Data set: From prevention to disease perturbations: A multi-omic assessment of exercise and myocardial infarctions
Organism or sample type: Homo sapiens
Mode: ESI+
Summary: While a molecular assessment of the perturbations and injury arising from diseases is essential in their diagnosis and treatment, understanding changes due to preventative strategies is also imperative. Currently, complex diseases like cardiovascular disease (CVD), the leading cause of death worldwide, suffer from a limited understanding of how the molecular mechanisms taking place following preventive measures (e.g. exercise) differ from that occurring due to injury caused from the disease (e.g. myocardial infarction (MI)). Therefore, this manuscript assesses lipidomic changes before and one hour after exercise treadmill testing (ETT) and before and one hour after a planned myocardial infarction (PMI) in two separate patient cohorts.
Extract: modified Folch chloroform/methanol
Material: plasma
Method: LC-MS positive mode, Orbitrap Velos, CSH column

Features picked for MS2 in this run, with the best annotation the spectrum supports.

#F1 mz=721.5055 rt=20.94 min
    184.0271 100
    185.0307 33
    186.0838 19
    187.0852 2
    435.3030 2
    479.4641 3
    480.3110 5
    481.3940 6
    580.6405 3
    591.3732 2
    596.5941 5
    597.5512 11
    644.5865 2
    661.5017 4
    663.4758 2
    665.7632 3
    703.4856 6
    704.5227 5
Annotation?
No confident match or formula.

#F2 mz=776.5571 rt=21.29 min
    91.0539 7 "C7H7+"
    93.0696 7 "C7H9+"
    95.0853 5 "C7H11+"
    105.0698 6 "C8H9+"
    107.0854 5 "C8H11+"
    117.0698 4
    119.0855 7 "C9H11+"
    121.1012 4 "C9H13+"
    131.0856 6 "C10H11+"
    133.1010 5 "C10H13+"
    145.1013 4 "C11H13+"
    146.9819 3
    159.1167 3
    184.0734 28 "C5H15NO4P+"
    185.0768 5
    294.3154 23 "C20H40N+"
    385.2739 100 "C25H37O3+"
    392.2924 24 "C20H43NO4P+"
Annotation?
Composition C45H79NO7P+; not identified further. Class: Glycerophospholipids.

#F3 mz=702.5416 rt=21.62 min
    95.0852 4
    97.1009 2
    109.1011 3
    111.1167 1
    121.1011 3
    123.1168 2
    135.1169 4
    149.1325 2
    247.2423 2
    265.2526 3
    266.2843 10 "C18H36N+"
    292.3002 2
    311.2583 10 "C19H35O3+"
    313.2738 24 "C19H37O3+"
    339.2892 100 "C21H39O3+"
    364.2611 15 "C18H39NO4P+"
    390.2768 4
    392.2925 2
Identity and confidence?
Ion C39H77NO7P+, likely [M+H]+ of C39H76NO7P; structure open. Class: Glycerophospholipids.

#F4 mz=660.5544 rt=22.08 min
    95.0852 9 "C7H11+"
    105.0697 5 "C8H9+"
    109.1009 6 "C8H13+"
    119.0854 7 "C9H11+"
    121.1012 10 "C9H13+"
    131.0855 6 "C10H11+"
    133.1011 7 "C10H13+"
    135.1166 7 "C10H15+"
    171.1169 5 "C13H15+"
    189.1639 5 "C14H21+"
    203.1790 14 "C15H23+"
    247.2416 4 "C18H31+"
    265.2523 5 "C18H33O+"
    269.2258 12 "C20H29+"
    287.2366 8 "C20H31O+"
    337.2738 5 "C21H37O3+"
    339.2890 100 "C21H39O3+"
    361.2731 11 "C23H37O3+"
What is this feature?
Tentative composition C41H74NO5+.

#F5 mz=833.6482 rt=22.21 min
    146.9819 13 "C2H5NaO4P+"
    184.0735 2
    610.5925 3
    628.6033 2
    650.5845 100
    651.5887 33
    774.5772 25 "C44H82NNaO6P+ loss of C3H9N"
    775.5815 9
    833.6530 2 "precursor"
What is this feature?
Ion C47H91N2NaO6P+, likely [M+Na]+ of C47H91N2O6P; structure open. Class: Sphingolipids.

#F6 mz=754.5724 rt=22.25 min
    93.0696 4
    95.0853 7 "C7H11+"
    105.0697 1
    107.0854 3
    109.1011 4 "C8H13+"
    119.0855 1
    121.1011 4
    123.1168 2
    131.0855 1
    133.1012 2
    135.1169 3
    149.1325 1
    163.1481 2
    289.2527 2
    294.3154 12 "C20H40N+"
    363.2896 100 "C23H39O3+"
    364.2922 6
    392.2925 19 "C20H43NO4P+"
Which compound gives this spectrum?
Composition C43H81NO7P+; not identified further. Class: Glycerophospholipids.

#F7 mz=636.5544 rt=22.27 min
    95.0850 8 "C7H11+"
    97.1008 4
    107.0850 3
    109.1013 6 "C8H13+"
    121.1008 7 "C9H13+"
    123.1168 3
    135.1167 4 "C10H15+"
    161.1330 5 "C12H17+"
    163.1485 3
    245.2284 4
    247.2416 5 "C18H31+"
    263.2365 9 "C18H31O+"
    265.2531 5 "C18H33O+"
    309.2758 5
    337.2737 89 "C21H37O3+"
    339.2890 100 "C21H39O3+"
    601.5187 43 "C39H69O4+ loss of H2O + NH3"
    636.5519 4 "precursor"
What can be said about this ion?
DG 18:1_18:2, C39H70O5, [M+NH4]+; diacylglycerol by its class-specific fragments.

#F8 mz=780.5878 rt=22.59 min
    91.0539 3
    93.0696 5 "C7H9+"
    95.0852 6 "C7H11+"
    105.0696 3
    107.0854 4 "C8H11+"
    109.1011 3
    119.0854 3
    121.1010 5 "C9H13+"
    131.0857 3
    133.1012 3
    135.1167 4
    145.1012 2
    147.1168 2
    294.3152 18 "C20H40N+"
    312.3259 2
    389.3050 100 "C25H41O3+"
    392.2921 20 "C20H43NO4P+"
    721.5884 2
Best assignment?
Composition C45H83NO7P+; not identified further. Class: Glycerophospholipids.

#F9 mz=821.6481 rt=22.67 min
    146.9817 12 "C2H5NaO4P+"
    184.0733 23
    598.5917 3
    616.6027 2
    638.5838 100 "C41H77NNaO2+ loss of C5H14NO4P"
    639.5872 29
    762.5762 37 "C43H82NNaO6P+ loss of C3H9N"
    763.5802 12
    821.6508 3 "precursor"
Which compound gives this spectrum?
Ion C46H91N2NaO6P+, likely [M+Na]+ of C46H91N2O6P; structure open. Class: Sphingolipids.

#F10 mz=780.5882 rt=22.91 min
    91.0539 10 "C7H7+"
    93.0696 7 "C7H9+"
    95.0852 8 "C7H11+"
    105.0696 9 "C8H9+"
    107.0853 7 "C8H11+"
    117.0698 5 "C9H9+"
    119.0854 15 "C9H11+"
    121.1011 9 "C9H13+"
    129.0546 11 "C6H9O3+"
    131.0855 7 "C10H11+"
    133.1011 10 "C10H13+"
    147.1170 5 "C11H15+"
    157.1010 5 "C12H13+"
    203.1795 20 "C15H23+"
    269.2263 9 "C20H29+"
    322.3466 35 "C22H44N+"
    361.2735 100 "C23H37O3+"
    420.3237 45 "C22H47NO4P+"
What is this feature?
Composition C45H83NO7P+; not identified further. Class: Glycerophospholipids.

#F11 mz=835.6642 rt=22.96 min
    146.9821 16 "C2H5NaO4P+"
    612.6096 3
    613.6127 1
    630.6203 2
    631.6247 1
    652.6016 100
    653.6048 49
    654.6097 6
    776.5946 38 "C44H84NNaO6P+ loss of C3H9N"
    777.5972 21
    778.6013 3
    835.6681 3 "precursor"
Which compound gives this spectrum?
[M+Na]+ of SM 42:2;O2, C47H93N2O6P.

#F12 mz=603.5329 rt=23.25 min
    93.0697 7 "C7H9+"
    95.0853 34 "C7H11+"
    97.1009 19 "C7H13+"
    107.0854 8 "C8H11+"
    109.1011 25 "C8H13+"
    111.1167 10 "C8H15+"
    121.1011 27 "C9H13+"
    123.1168 10 "C9H15+"
    135.1169 29 "C10H15+"
    137.1326 4 "C10H17+"
    139.1118 4 "C9H15O+"
    149.1325 15 "C11H17+"
    151.1481 5 "C11H19+"
    163.1481 6 "C12H19+"
    165.1637 5 "C12H21+"
    247.2422 15 "C18H31+"
    265.2525 30 "C18H33O+"
    603.5341 100 "precursor"
What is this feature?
Ion C39H71O4+, likely [M+H-H2O]+ of C39H72O5; structure open. Class: Glycerolipids.

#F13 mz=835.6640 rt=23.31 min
    146.9818 12 "C2H5NaO4P+"
    612.6087 2
    630.6191 2
    652.6005 100
    653.6042 25
    776.5931 38 "C44H84NNaO6P+ loss of C3H9N"
    777.5963 10
    835.6685 4 "precursor"
What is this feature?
[M+Na]+ of SM 42:2;O2, C47H93N2O6P.

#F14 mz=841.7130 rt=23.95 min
    104.1062 2
    124.9996 5 "C2H6O4P+"
    146.9815 6
    184.0732 100 "C5H15NO4P+"
    231.0557 2
    291.8568 1
    351.1245 1
    386.3199 1
    463.6857 1
    679.9043 2
    717.6100 4
    796.5721 2
    824.6066 3
    841.7207 17 "precursor"
What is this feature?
[M+H]+ of SM 44:2;O2, C49H97N2O6P.

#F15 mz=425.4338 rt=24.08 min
    95.0852 28 "C7H11+"
    97.1009 36 "C7H13+"
    103.0751 53 "C5H11O2+"
    109.1011 21 "C8H13+"
    117.0909 23 "C6H13O2+"
    121.1011 27 "C9H13+"
    125.0960 25 "C8H13O+"
    135.1168 32 "C10H15+"
    139.1117 32 "C9H15O+"
    149.1324 27 "C11H17+"
    153.1273 24 "C10H17O+"
    163.1480 25 "C12H19+"
    167.1431 17 "C11H19O+"
    177.1638 16 "C13H21+"
    215.2005 18 "C13H27O2+"
    243.2319 17 "C15H31O2+ loss of C13H26"
    257.2478 17 "C16H33O2+ loss of C12H24"
    425.4353 100 "precursor"
Identity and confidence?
Composition C28H57O2+; not identified further.

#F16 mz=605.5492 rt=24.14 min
    93.0696 4 "C7H9+"
    95.0853 33 "C7H11+"
    97.1009 18 "C7H13+"
    107.0854 4 "C8H11+"
    109.1011 23 "C8H13+"
    111.1167 10 "C8H15+"
    121.1011 14 "C9H13+"
    123.1168 13 "C9H15+"
    135.1169 14 "C10H15+"
    137.1325 6 "C10H17+"
    149.1324 8 "C11H17+"
    151.1482 4 "C11H19+"
    163.1482 3 "C12H19+"
    247.2422 9 "C18H31+"
    264.2686 7
    265.2533 17 "C18H33O+"
    267.2682 7 "C18H35O+"
    605.5501 100 "precursor"
Best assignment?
Ion C39H73O4+, likely [M+H-H2O]+ of C39H74O5; structure open. Class: Glycerolipids.

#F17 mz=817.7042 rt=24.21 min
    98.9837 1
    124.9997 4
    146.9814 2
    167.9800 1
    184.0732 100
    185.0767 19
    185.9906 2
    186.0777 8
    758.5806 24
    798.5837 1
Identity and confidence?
Not annotated.

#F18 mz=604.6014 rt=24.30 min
    95.0854 1
    121.1013 1
    236.2377 8 "C16H30N+"
    237.2410 1
    250.2536 4
    252.2692 15 "C17H34N+"
    253.2726 2
    254.2484 1
    264.2686 100 "C18H34N+"
    265.2719 17
    266.2848 3
    282.2794 24 "C18H36NO+"
    283.2825 4
    340.3578 4 "C22H46NO+"
    586.5936 2
    588.6085 2
Best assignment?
Level 3: Cer 18:1;O2/22:0 | C40H79NO3 | [M+H-H2O]+. Double-bond positions are not determined.

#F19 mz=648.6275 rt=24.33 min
    97.8672 4
    99.9713 4
    185.1499 4
    244.0411 4
    252.2685 17 "C17H34N+"
    264.2684 100 "C18H34N+"
    280.2635 8 "C18H34NO+"
    282.2787 37 "C18H36NO+"
    291.9249 4
    298.2736 8 "C18H36NO2+"
    300.2894 23 "C18H38NO2+"
    348.1974 4
    441.2934 6
    442.2914 8
    541.9147 5
    557.1477 4
    630.6158 18
    648.6291 63 "precursor"
Identity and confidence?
Cer 18:1;O2/24:1, C42H81NO3, [M+H]+; ceramide by its class-specific fragments. Double-bond positions are not determined.

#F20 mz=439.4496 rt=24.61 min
    95.0852 27 "C7H11+"
    97.1009 36 "C7H13+"
    103.0751 49 "C5H11O2+"
    109.1010 21 "C8H13+"
    117.0908 23 "C6H13O2+"
    121.1010 26 "C9H13+"
    125.0960 26 "C8H13O+"
    135.1168 34 "C10H15+"
    139.1116 30 "C9H15O+"
    149.1323 30 "C11H17+"
    153.1273 28 "C10H17O+"
    163.1480 23 "C12H19+"
    167.1430 18 "C11H19O+"
    177.1638 17 "C13H21+"
    201.1849 18 "C12H25O2+"
    215.2005 18 "C13H27O2+"
    229.2161 17 "C14H29O2+"
    439.4506 100 "precursor"
What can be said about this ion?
Composition C29H59O2+; not identified further. Class: Fatty Acyls.

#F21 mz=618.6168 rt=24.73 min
    95.0854 1
    121.1012 1
    135.1171 1
    238.2533 2
    250.2536 15 "C17H32N+"
    251.2569 3
    252.2691 15 "C17H34N+"
    253.2725 3
    264.2686 100 "C18H34N+"
    265.2719 20
    266.2854 2
    268.2635 3
    282.2794 25 "C18H36NO+"
    283.2826 5
    354.3737 4 "C23H48NO+"
    600.6084 2
    602.6237 2
    618.6187 2 "precursor"
Annotation?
Cer 18:1;O2/23:0, C41H81NO3, [M+H-H2O]+; ceramide by its class-specific fragments. Double-bond positions are not determined.

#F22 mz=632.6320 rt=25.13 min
    252.2691 14 "C17H34N+"
    253.2725 2
    264.2686 100 "C18H34N+"
    265.2719 17
    282.2794 24 "C18H36NO+"
    283.2825 4
    368.3892 3
    614.6241 2
    632.6352 2 "precursor"
Which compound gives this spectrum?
Cer 18:1;O2/24:0, C42H83NO3, [M+H-H2O]+; ceramide by its class-specific fragments.

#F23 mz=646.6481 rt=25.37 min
    252.2689 2
    264.2688 18 "C18H34N+"
    265.2722 2
    266.2845 13 "C18H36N+"
    267.2879 1
    278.2842 100 "C19H36N+"
    279.2874 11
    282.2790 3
    296.2947 22 "C19H38NO+"
    297.2980 3
    368.3890 3
    441.2920 2
    628.6392 2
    646.6488 2 "precursor"
Which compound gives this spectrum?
Composition C43H84NO2+; not identified further. Class: Sphingolipids.

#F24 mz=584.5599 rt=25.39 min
    117.0909 15 "C6H13O2+"
    121.1005 8 "C9H13+"
    123.1156 9
    133.0857 38
    135.0391 41
    157.1220 11 "C9H17O2+"
    171.1379 100 "C10H19O2+"
    177.7906 8
    283.2635 48 "C18H35O2+"
    289.1799 8
    311.2943 47 "C20H39O2+"
    377.8227 8
    397.4044 19 "C26H53O2+ loss of C10H21NO2"
    451.4507 87 "C30H59O2+ loss of C6H15NO2"
    465.4635 16
    500.2732 7
    502.3082 8
    538.3709 30
What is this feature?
Composition C36H74NO4+; not identified further. Class: Fatty Acyls.

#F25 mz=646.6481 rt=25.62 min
    124.9720 1
    140.9670 1
    250.2528 3
    252.2685 12 "C17H34N+"
    264.2684 100 "C18H34N+"
    278.2840 9 "C19H36N+"
    282.2791 20 "C18H36NO+"
    292.2999 6 "C20H38N+"
    296.2951 2
    310.3107 1
    382.4044 2
    395.2643 1
    628.6396 2
    646.6476 1 "precursor"
What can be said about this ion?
Cer 18:1;O2/25:0, C43H85NO3, [M+H-H2O]+; ceramide by its class-specific fragments.

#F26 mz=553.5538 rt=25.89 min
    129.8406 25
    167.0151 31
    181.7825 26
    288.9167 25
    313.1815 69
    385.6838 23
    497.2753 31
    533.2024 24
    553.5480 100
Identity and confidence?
No annotation.

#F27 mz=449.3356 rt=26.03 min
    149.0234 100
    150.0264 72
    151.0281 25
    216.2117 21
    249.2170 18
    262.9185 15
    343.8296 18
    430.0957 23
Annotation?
Unassigned.

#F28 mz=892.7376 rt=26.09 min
    91.0539 52 "C7H7+"
    93.0696 53 "C7H9+"
    95.0852 75 "C7H11+"
    105.0697 39 "C8H9+"
    107.0854 47 "C8H11+"
    109.1010 41 "C8H13+"
    119.0854 49 "C9H11+"
    121.1011 70 "C9H13+"
    131.0855 43 "C10H11+"
    133.1011 50 "C10H13+"
    135.1168 52 "C10H15+"
    311.2582 66 "C19H35O3+"
    317.2086 100
    318.2120 54
    571.4721 43 "C37H63O4+"
    572.4742 64
    573.4875 47 "C37H65O4+"
    574.4901 66
What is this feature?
[M+NH4]+ of TG 54:8, C57H94O6 (rule-based lipid annotation). Sum composition; the individual chains are not resolved.

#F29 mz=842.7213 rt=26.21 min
    95.0851 41 "C7H11+"
    109.1008 22 "C8H13+"
    121.1008 46 "C9H13+"
    135.1169 22 "C10H15+"
    147.1164 14 "C11H15+"
    149.1310 16
    163.1481 16 "C12H19+"
    243.2096 17
    261.2224 23
    285.2430 16 "C17H33O3+"
    337.2743 29 "C21H37O3+"
    497.5432 17
    545.4559 70 "C35H61O4+"
    547.4726 100 "C35H63O4+"
    571.4719 24 "C37H63O4+"
    597.4833 31
    654.3073 15
    701.7061 15
What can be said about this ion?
Level 3: TG 50:5 | C53H92O6 | [M+NH4]+.
